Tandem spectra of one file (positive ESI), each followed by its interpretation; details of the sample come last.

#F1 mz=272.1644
tall (>40%): 167.0854 [C13H11+ (C4H11NO2 lost)]
medium (10-40%): 88.0756 [C4H10NO+ (C13H12O lost)] / 58.0654 [C3H8N+]
short (<10%): 183.0803 / 168.0887 / 211.0752 / 165.0695 / 72.0808 / 272.1631 [C17H22NO2+ (precursor)] / 81.0698
Interpretation: Tentative: Diphenhydramine-N-oxide (C17H21NO2, [M+H]+), c1cccc(C(OCC[N+](C)(C)[O-])c2ccccc2)c1, or a close isomer. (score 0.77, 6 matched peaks). Retention 253 s.

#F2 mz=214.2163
tall (>40%): 214.2163 [C13H28NO+ (precursor)]
medium (10-40%): 113.0960 [C7H13O+ (C6H15N lost)] / 95.0855 [C7H11+ (C6H17NO lost)]
short (<10%): 183.1743 [C12H23O+ (CH5N lost)] / 85.1011 [C6H13+ (C7H15NO lost)] / 196.2059 [C13H26N+ (H2O lost)] / 81.0698 [C6H9+ (C7H19NO lost)] / 161.1324 / 109.1011 [C8H13+ (C5H15NO lost)] / 57.0701 [C4H9+ (C9H19NO lost)]
Interpretation: The ion is C13H28NO+. Retention 262 s.

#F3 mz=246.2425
tall (>40%): 246.2425 [C14H32NO2+ (precursor)]
medium (10-40%): 58.0654 [C3H8N+ (C11H24O2 lost)] / 228.2320 [C14H30NO+ (H2O lost)]
short (<10%): 62.0602 [C2H8NO+ (C12H24O lost)] / 69.0699 [C5H9+ (C9H23NO2 lost)] / 83.0854 [C6H11+ (C8H21NO2 lost)] / 97.1012 [C7H13+ (C7H19NO2 lost)] / 55.0545 [C4H7+ (C10H25NO2 lost)] / 229.2353 / 84.0807 [C5H10N+ (C9H22O2 lost)]
Interpretation: Likely formula C14H31NO2 ([M+H]+, ion C14H32NO2+). Retention 248 s.
Chance of each structure for C14H31NO2 [M+H]+: 2-hydroxy-N,N-dimethyldodecan-1-amine oxide, CCCCCCCCCCC(O)C[N+](C)(C)[O-] (0.21); other (0.79)

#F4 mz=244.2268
tall (>40%): 183.1741 [C12H23O+ (C2H7NO lost)]
medium (10-40%): 244.2267 [C14H30NO2+ (precursor)] / 57.0701 [C4H9+ (C10H21NO2 lost)] / 127.1116 [C8H15O+ (C6H15NO lost)]
short (<10%): 226.1797 / 184.1776 / 109.1010 [C8H13+ (C6H17NO2 lost)] / 180.1744 / 95.0855 / 83.0854
Interpretation: The ion is C14H30NO2+. Retention 273 s.

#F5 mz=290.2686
tall (>40%): 290.2687 [C16H36NO3+ (precursor)]
medium (10-40%): 58.0654 [C3H8N+] / 71.0491 [C4H7O+]
short (<10%): 62.0602 [C2H8NO+] / 272.2582 [C16H34NO2+ (H2O lost)] / 95.0854 [C7H11+ (C9H25NO3 lost)] / 81.0698 [C6H9+] / 109.1011 [C8H13+ (C8H23NO3 lost)] / 69.0699 [C5H9+] / 211.2054 [C14H27O+ (C2H9NO2 lost)]
Interpretation: The ion is C16H36NO3+. Retention 272 s.

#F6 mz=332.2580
tall (>40%): 332.2579 [C21H34NO2+ (precursor)] / 197.1535 [C12H21O2+ (C9H13N lost)]
medium (10-40%): 91.0541 [C7H7+] / 97.0647 [C6H9O+] / 240.1955 [C14H26NO2+ (C7H8 lost)] / 141.0909 [C8H13O2+ (C13H21N lost)]
short (<10%): 179.1429 [C12H19O+ (C9H15NO lost)] / 84.0807 [C5H10N+] / 95.0854 [C7H11+] / 58.0654 [C3H8N+]
Interpretation: The ion is C21H34NO2+. Retention 254 s.

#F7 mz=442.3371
tall (>40%): 59.0494 [C3H7O+] / 117.0908 [C6H13O2+]
medium (10-40%): 154.1224 [C9H16NO+] / 175.1326 [C9H19O3+] / 400.2690
short (<10%): 109.1011 [C8H13+] / 57.0337 [C3H5O+] / 229.1429 [C12H21O4+] / 233.1744 [C12H25O4+] / 425.3082
Interpretation: The ion is C21H48NO8+. Retention 270 s.

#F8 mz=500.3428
tall (>40%): 183.1379 [C11H19O2+] / 89.0596 [C4H9O2+]
medium (10-40%): 139.1117 [C9H15O+] / 133.0859 [C6H13O3+] / 465.3055 [C23H45O9+ (H2O + NH3 lost)] / 121.1011 [C9H13+] / 201.1484 [C11H21O3+] / 245.1746 [C13H25O4+] / 289.2007
short (<10%): 81.0699 [C6H9+]
Interpretation: Likely formula C23H46O10 ([M+NH4]+, ion C23H50NO10+). Retention 264 s.

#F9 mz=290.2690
tall (>40%): 290.2690 [C16H36NO3+ (precursor)]
medium (10-40%): 58.0654 [C3H8N+] / 62.0602 [C2H8NO+]
short (<10%): 272.2581 [C16H34NO2+ (H2O lost)] / 271.2460 / 95.0855 [C7H11+ (C9H25NO3 lost)] / 81.0699 [C6H9+] / 71.0492 [C4H7O+] / 109.1013 [C8H13+ (C8H23NO3 lost)] / 254.2473 [C16H32NO+ (2 H2O lost)]
Interpretation: Tentative composition C16H36NO3+. Retention 234 s.
Chance of each structure for C16H32O3 [M+NH4]+: 16-hydroxypalmitic acid, O=C(O)CCCCCCCCCCCCCCCO (0.26); 6-hydroxyhexadecanoic acid, CCCCCCCCCCC(O)CCCCC(=O)O (0.03); other (0.71)

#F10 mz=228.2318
tall (>40%): 228.2319 [C14H30NO+ (precursor)] / 183.1741 [C12H23O+ (C2H7N lost)]
medium (10-40%): 198.2214 [C13H28N+ (CH2O lost)] / 83.0854 [C6H11+ (C8H19NO lost)]
short (<10%): 109.1010 [C8H13+ (C6H17NO lost)] / 97.1011 [C7H13+ (C7H17NO lost)] / 69.0699 [C5H9+ (C9H21NO lost)] / 95.0854 [C7H11+ (C7H19NO lost)] / 81.0698 [C6H9+ (C8H21NO lost)] / 71.0491 [C4H7O+ (C10H23N lost)]
Interpretation: The ion is C14H30NO+. Retention 276 s.

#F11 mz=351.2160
tall (>40%): 351.2156 [C20H31O5+ (precursor)]
medium (10-40%): 101.0597 [C5H9O2+] / 333.2053 [C20H29O4+ (H2O lost)] / 99.0440 [C5H7O2+] / 293.1740 [C17H25O4+ (C3H6O lost)] / 183.1014 [C10H15O3+ (C10H16O2 lost)] / 209.1169 [C12H17O3+ (C8H14O2 lost)] / 125.0959 [C8H13O+] / 315.1954 [C20H27O3+ (2 H2O lost)] / 81.0698 [C6H9+]
Interpretation: The ion is C20H31O5+. Retention 267 s.

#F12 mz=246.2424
tall (>40%): 246.2423 [C14H32NO2+ (precursor)] / 62.0602 [C2H8NO+ (C12H24O lost)]
medium (10-40%): 97.1010 [C7H13+ (C7H19NO2 lost)] / 69.0699 [C5H9+ (C9H23NO2 lost)] / 83.0854 [C6H11+ (C8H21NO2 lost)] / 111.1166 [C8H15+ (C6H17NO2 lost)]
short (<10%): 55.0545 [C4H7+ (C10H25NO2 lost)] / 57.0701 [C4H9+ (C10H23NO2 lost)] / 85.1010 [C6H13+ (C8H19NO2 lost)] / 71.0855 [C5H11+ (C9H21NO2 lost)]
Interpretation: The ion is C14H32NO2+. Retention 274 s.

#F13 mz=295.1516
tall (>40%): 295.1518 [C14H24NaO5+ (precursor)]
medium (10-40%): 99.0803 [C6H11O+ (C8H13NaO4 lost)] / 71.0855 [C5H11+]
short (<10%): 95.0854 [C7H11+] / 277.2163 / 107.0854 [C8H11+ (C6H13NaO5 lost)] / 93.0698 [C7H9+] / 125.0959 [C8H13O+ (C6H11NaO4 lost)] / 81.0698 [C6H9+] / 99.0440 [C5H7O2+ (C9H17NaO3 lost)]
Interpretation: The ion is C14H24NaO5+. This ion alone may not settle the call. Retention 283 s.

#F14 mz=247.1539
tall (>40%): 229.1430 [C12H21O4+ (H2O lost)] / 125.0961 [C8H13O+ (C4H10O4 lost)] / 189.1120 [C9H17O4+ (C3H6O lost)] / 58.0642 / 97.0997
medium (10-40%): 124.0869 / 228.2321 / 83.0841 / 176.0829 / 107.0840
Interpretation: The ion is C12H23O5+. This ion alone may not settle the call. Retention 233 s.

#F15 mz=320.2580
tall (>40%): 320.2578 [C20H34NO2+ (precursor)] / 91.0541 [C7H7+]
medium (10-40%): 228.1955 [C13H26NO2+ (C7H8 lost)] / 58.0653 [C3H8N+]
short (<10%): 229.1988 / 92.0574
Interpretation: Likely formula C20H34NO2 ([M]+, ion C20H34NO2+). Likely class: Benzene and substituted derivatives. Retention 259 s.
Chance of each structure for C20H34NO2 [M]+: C[N+](C)(CCCCCCCCCCC(=O)O)Cc1ccccc1 (in silico) (0.17); other (0.83)

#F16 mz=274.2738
tall (>40%): 274.2735 [C16H36NO2+ (precursor)]
medium (10-40%): 58.0653 [C3H8N+]
short (<10%): 256.2631 [C16H34NO+ (H2O lost)] / 62.0602 [C2H8NO+] / 69.0699 [C5H9+] / 83.0854 [C6H11+ (C10H25NO2 lost)] / 257.2665 / 97.1011 [C7H13+ (C9H23NO2 lost)] / 212.2007 [C13H26NO+ (C3H10O lost)] / 238.2527
Interpretation: The ion is C16H36NO2+. Retention 273 s.

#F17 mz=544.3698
tall (>40%): 183.1379 [C11H19O2+] / 89.0596 [C4H9O2+] / 139.1117 [C9H15O+]
medium (10-40%): 133.0858 [C6H13O3+] / 509.3321 [C25H49O10+ (H2O + NH3 lost)] / 201.1484 [C11H21O3+] / 121.1011 [C9H13+] / 245.1746 [C13H25O4+]
short (<10%): 81.0698 [C6H9+] / 177.1120 [C8H17O4+]
Interpretation: Likely formula C25H50O11 ([M+NH4]+, ion C25H54NO11+). Retention 267 s.

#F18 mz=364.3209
tall (>40%): 364.3208 [C23H42NO2+ (precursor)] / 91.0541 [C7H7+]
medium (10-40%): 272.2598 / 58.0654 [C3H8N+]
short (<10%): 254.2477 [C16H32NO+ (C7H10O lost)] / 256.2634 [C16H34NO+ (C7H8O lost)] / 272.1872 / 201.1121 / 292.2263 [C18H30NO2+ (C5H12 lost)] / 136.1119 [C9H14N+]
Interpretation: The ion is C23H42NO2+. Likely class: Benzene and substituted derivatives. Retention 251 s.

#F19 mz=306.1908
tall (>40%): 143.1065 [C8H15O2+ (C6H13NO4 lost)] / 125.0960 [C8H13O+ (C6H15NO5 lost)] / 111.0440 [C6H7O2+ (C8H21NO4 lost)] / 129.0544 [C6H9O3+ (C8H19NO3 lost)] / 101.0596 [C5H9O2+] / 147.0650 [C6H11O4+ (C8H17NO2 lost)] / 289.1639 [C14H25O6+ (NH3 lost)]
medium (10-40%): 97.1011 [C7H13+] / 91.0541 [C7H7+] / 253.1430 [C14H21O4+ (2 H2O + NH3 lost)]
Interpretation: The ion is C14H28NO6+. Retention 264 s.

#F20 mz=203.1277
tall (>40%): 139.1117 [C9H15O+ (CH2O2 + H2O lost)] / 121.1011 [C9H13+ (CH6O4 lost)] / 203.1273 [C10H19O4+ (precursor)]
medium (10-40%): 81.0699 [C6H9+ (C4H10O4 lost)] / 69.0699 [C5H9+ (C5H10O4 lost)] / 97.1011 [C7H13+ (C3H6O4 lost)] / 93.0699 [C7H9+ (C3H10O4 lost)] / 139.9821 / 189.0432 / 97.0647 [C6H9O+ (C4H10O3 lost)]
Interpretation: [M+H]+ of C10H18O4. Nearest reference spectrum Sebacic acid, O=C(O)CCCCCCCCC(=O)O; the fit is partial, so an isomer is as likely. Class: Lipids and lipid-like molecules / Fatty Acyls. Retention 236 s.

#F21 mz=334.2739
tall (>40%): 334.2736 [C21H36NO2+ (precursor)]
medium (10-40%): 91.0541 [C7H7+] / 181.1585 [C12H21O+ (C9H15NO lost)]
short (<10%): 58.0654 [C3H8N+] / 199.1691 [C12H23O2+ (C9H13N lost)] / 97.0647 [C6H9O+] / 242.2112 [C14H28NO2+ (C7H8 lost)] / 85.0647 [C5H9O+] / 226.2163 [C14H28NO+ (C7H8O lost)] / 111.0804 [C7H11O+]
Interpretation: The ion is C21H36NO2+. Retention 247 s.

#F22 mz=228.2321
tall (>40%): 228.2321 [C14H30NO+ (precursor)]
medium (10-40%): 58.0654 [C3H8N+ (C11H22O lost)] / 125.0960 [C8H13O+ (C6H17N lost)] / 97.1012 [C7H13+ (C7H17NO lost)] / 189.1121
short (<10%): 83.0855 [C6H11+ (C8H19NO lost)] / 55.0545 [C4H7+ (C10H23NO lost)] / 69.0700 [C5H9+ (C9H21NO lost)] / 210.2215 [C14H28N+ (H2O lost)] / 107.0855 [C8H11+ (C6H19NO lost)]
Interpretation: The ion is C14H30NO+. Retention 237 s.

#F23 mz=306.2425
tall (>40%): 306.2423 [C19H32NO2+ (precursor)] / 91.0541 [C7H7+]
medium (10-40%): 214.1799 [C12H24NO2+ (C7H8 lost)] / 58.0654 [C3H8N+]
short (<10%): 215.1834 / 92.0574
Interpretation: The ion is C19H32NO2+. Likely class: Benzene and substituted derivatives. Retention 240 s.

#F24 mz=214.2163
tall (>40%): 214.2163 [C13H28NO+ (precursor)] / 95.0855 [C7H11+ (C6H17NO lost)]
medium (10-40%): 183.1742 [C12H23O+ (CH5N lost)] / 81.0698 [C6H9+ (C7H19NO lost)] / 161.1324
short (<10%): 67.0543 [C5H7+ (C8H21NO lost)] / 109.1012 [C8H13+ (C5H15NO lost)] / 58.0654 [C3H8N+ (C10H20O lost)] / 83.0855 [C6H11+ (C7H17NO lost)] / 179.1430
Interpretation: Tentative composition C13H28NO+. Retention 286 s.

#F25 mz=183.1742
tall (>40%): 183.1741 [C12H23O+ (precursor)] / 71.0491 [C4H7O+ (C8H16 lost)]
medium (10-40%): 71.0855 [C5H11+ (C7H12O lost)] / 81.0698 [C6H9+ (C6H14O lost)] / 57.0701 [C4H9+ (C8H14O lost)] / 95.0854 [C7H11+ (C5H12O lost)] / 109.1010 [C8H13+ (C4H10O lost)] / 67.0543 [C5H7+ (C7H16O lost)]
short (<10%): 141.1272 [C9H17O+ (C3H6 lost)] / 123.1166 [C9H15+ (C3H8O lost)]
Interpretation: The ion is C12H23O+. Possibly an in-source product of F24. Retention 283 s.

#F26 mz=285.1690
tall (>40%): 111.0440 [C6H7O2+ (C9H18O3 lost)] / 101.0597 [C5H9O2+ (C10H16O3 lost)] / 139.1116 [C9H15O+ (C6H10O4 lost)] / 129.0545 [C6H9O3+ (C9H16O2 lost)]
medium (10-40%): 91.0542 [C7H7+ (C8H18O5 lost)] / 121.1011 [C9H13+ (C6H12O5 lost)] / 69.0699 [C5H9+] / 81.0699 [C6H9+] / 147.0650 [C6H11O4+ (C9H14O lost)] / 253.0857
Interpretation: The ion is C15H25O5+. Retention 284 s.

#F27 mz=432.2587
tall (>40%): 170.1174 [C9H16NO2+]
medium (10-40%): 227.1275 [C12H19O4+] / 414.2482 [C21H36NO7+ (H2O lost)] / 125.0960 [C8H13O+] / 189.1121 [C9H17O4+] / 245.1378 [C12H21O5+ (C9H17NO3 lost)] / 107.0854 [C8H11+] / 97.1012 [C7H13+] / 153.0908 [C9H13O2+] / 135.0804 [C9H11O+]
Interpretation: Likely formula C21H37NO8 ([M+H]+, ion C21H38NO8+). Retention 266 s.

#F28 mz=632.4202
tall (>40%): 183.1378 [C11H19O2+] / 89.0596 [C4H9O2+] / 133.0858 [C6H13O3+] / 139.1116 [C9H15O+]
medium (10-40%): 121.1011 [C9H13+] / 201.1483 [C11H21O3+] / 245.1744 [C13H25O4+] / 177.1119 [C8H17O4+] / 597.3848 [C29H57O12+ (H2O + NH3 lost)] / 81.0698 [C6H9+]
Interpretation: Likely formula C29H58O13 ([M+NH4]+, ion C29H62NO13+). Retention 272 s.

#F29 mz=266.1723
tall (>40%): 266.1724 [C13H25NNaO3+ (precursor)]
medium (10-40%): 205.1562 [C12H22NaO+ (CH3NO2 lost)]
short (<10%): 249.1481 / 209.1170 / 99.0439 [C5H7O2+ (C8H18NNaO lost)] / 205.0860 / 95.0854 [C7H11+ (C6H14NNaO3 lost)] / 231.1373 / 81.0697 [C6H9+ (C7H16NNaO3 lost)] / 173.0595
Interpretation: The ion is C13H25NNaO3+. This ion alone may not settle the call. Retention 272 s.

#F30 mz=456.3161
tall (>40%): 183.1379 [C11H19O2+] / 89.0596 [C4H9O2+] / 139.1117 [C9H15O+]
medium (10-40%): 421.2791 [C21H41O8+ (H2O + NH3 lost)] / 133.0858 [C6H13O3+] / 121.1011 [C9H13+] / 201.1484 [C11H21O3+] / 245.1745 [C13H25O4+] / 81.0698 [C6H9+]
short (<10%): 439.2903 [C21H43O9+ (NH3 lost)]
Interpretation: Likely formula C21H42O9 ([M+NH4]+, ion C21H46NO9+). Retention 261 s.
Chance of each structure for C21H42O9 [M+NH4]+: O=C(CCCCCCCCO)OCCOCCOCCOCCOCCOCCO (in silico) (0.07); O=C(O)CCCCCCCCOCCOCCOCCOCCOCCOCCO (in silico) (0.03); other (0.90)

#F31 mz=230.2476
tall (>40%): 230.2476 [C14H32NO+ (precursor)]
medium (10-40%): 58.0653 [C3H8N+ (C11H24O lost)] / 212.2371 [C14H30N+ (H2O lost)]
short (<10%): 83.0854 [C6H11+ (C8H21NO lost)] / 149.1323 / 184.1778 / 90.0549 / 69.0699 [C5H9+ (C9H23NO lost)] / 111.0802 / 167.1430
Interpretation: Likely formula C14H31NO ([M+H]+, ion C14H32NO+). Retention 287 s.

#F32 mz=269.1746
tall (>40%): 123.1168 [C9H15+ (C6H10O4 lost)] / 183.1016 [C10H15O3+ (C5H10O lost)] / 210.1852 / 129.0547 [C6H9O3+ (C9H16O lost)] / 81.0699 [C6H9+ (C9H16O4 lost)] / 233.1535 [C15H21O2+ (2 H2O lost)]
medium (10-40%): 251.1640 [C15H23O3+ (H2O lost)] / 95.0855 [C7H11+ (C8H14O4 lost)] / 123.0804 [C8H11O+ (C7H14O3 lost)] / 269.1749 [C15H25O4+ (precursor)]
Interpretation: The ion is C15H25O4+. Retention 236 s.

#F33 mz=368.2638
tall (>40%): 183.1379 [C11H19O2+ (C6H19NO5 lost)] / 333.2269 [C17H33O6+ (H2O + NH3 lost)] / 139.1117 [C9H15O+]
medium (10-40%): 89.0596 [C4H9O2+] / 245.1746 / 121.1011 [C9H13+] / 201.1484 [C11H21O3+ (C6H17NO4 lost)] / 91.0542 [C7H7+] / 351.2378 [C17H35O7+ (NH3 lost)] / 81.0699 [C6H9+]
Interpretation: Likely formula C17H34O7 ([M+NH4]+, ion C17H38NO7+). Retention 253 s.

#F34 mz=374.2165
tall (>40%): 186.0758 [C8H12NO4+ (C10H20O3 lost)] / 111.0439 [C6H7O2+] / 158.0809 [C7H12NO3+] / 129.0545 [C6H9O3+] / 168.0651 [C8H10NO3+] / 140.0704 [C7H10NO2+] / 101.0596 [C5H9O2+] / 125.0960 [C8H13O+]
medium (10-40%): 147.0650 [C6H11O4+] / 356.2052 [C18H30NO6+ (H2O lost)]
Interpretation: Likely formula C18H31NO7 ([M+H]+, ion C18H32NO7+). Likely class: Carboxylic acids and derivatives. Retention 277 s.

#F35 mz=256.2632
tall (>40%): 256.2632 [C16H34NO+ (precursor)]
medium (10-40%): 58.0654 [C3H8N+ (C13H26O lost)]
short (<10%): 238.2526 [C16H32N+ (H2O lost)] / 62.0602 [C2H8NO+ (C14H26 lost)] / 69.0699 [C5H9+ (C11H25NO lost)] / 83.0854 [C6H11+ (C10H23NO lost)] / 55.0545 [C4H7+] / 97.1012 [C7H13+ (C9H21NO lost)] / 95.0854 / 215.0931
Interpretation: The ion is C16H34NO+. Retention 260 s.

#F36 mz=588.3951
tall (>40%): 183.1378 [C11H19O2+] / 89.0596 [C4H9O2+] / 139.1116 [C9H15O+] / 133.0858 [C6H13O3+]
medium (10-40%): 201.1483 [C11H21O3+] / 245.1744 [C13H25O4+] / 121.1011 [C9H13+] / 553.3578 [C27H53O11+ (H2O + NH3 lost)] / 177.1120 [C8H17O4+]
short (<10%): 289.2006 [C15H29O5+]
Interpretation: Likely formula C27H54O12 ([M+NH4]+, ion C27H58NO12+). Retention 270 s.

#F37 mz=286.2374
tall (>40%): 225.1846 [C14H25O2+ (C2H7NO lost)] / 286.2376 [C16H32NO3+ (precursor)]
medium (10-40%): 113.0596 [C6H9O2+ (C10H23NO lost)] / 207.1741 [C14H23O+ (C2H9NO2 lost)] / 109.1011 [C8H13+ (C8H19NO3 lost)]
short (<10%): 133.1011 [C10H13+ (C6H19NO3 lost)] / 226.1882 / 97.0647 [C6H9O+ (C10H23NO2 lost)] / 169.1222 [C10H17O2+ (C6H15NO lost)] / 81.0698
Interpretation: The ion is C16H32NO3+. Retention 259 s.

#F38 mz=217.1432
tall (>40%): 135.1167 [C10H15+ (CH6O4 lost)] / 217.1428 [C11H21O4+ (precursor)] / 153.1273 [C10H17O+ (CH2O2 + H2O lost)] / 69.0699 [C5H9+ (C6H12O4 lost)]
medium (10-40%): 97.0648 [C6H9O+ (C5H12O3 lost)] / 107.0855 [C8H11+ (C3H10O4 lost)] / 95.0855 [C7H11+ (C4H10O4 lost)] / 81.0699 [C6H9+ (C5H12O4 lost)] / 198.2216 / 93.0698 [C7H9+ (C4H12O4 lost)]
Interpretation: The ion is C11H21O4+. Retention 261 s.

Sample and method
Source given for the study: built environment
Mass spectrometer: Q Exactive
Preparation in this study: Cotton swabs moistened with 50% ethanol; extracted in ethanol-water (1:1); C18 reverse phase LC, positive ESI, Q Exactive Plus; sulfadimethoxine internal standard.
Method: C18 positive ESI Q Exactive Plus
Surface location: door_handle_lab
Material: metal surface swab
Extract: 50% ethanol
Setting: research building
Project: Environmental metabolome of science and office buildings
Tags: built environment
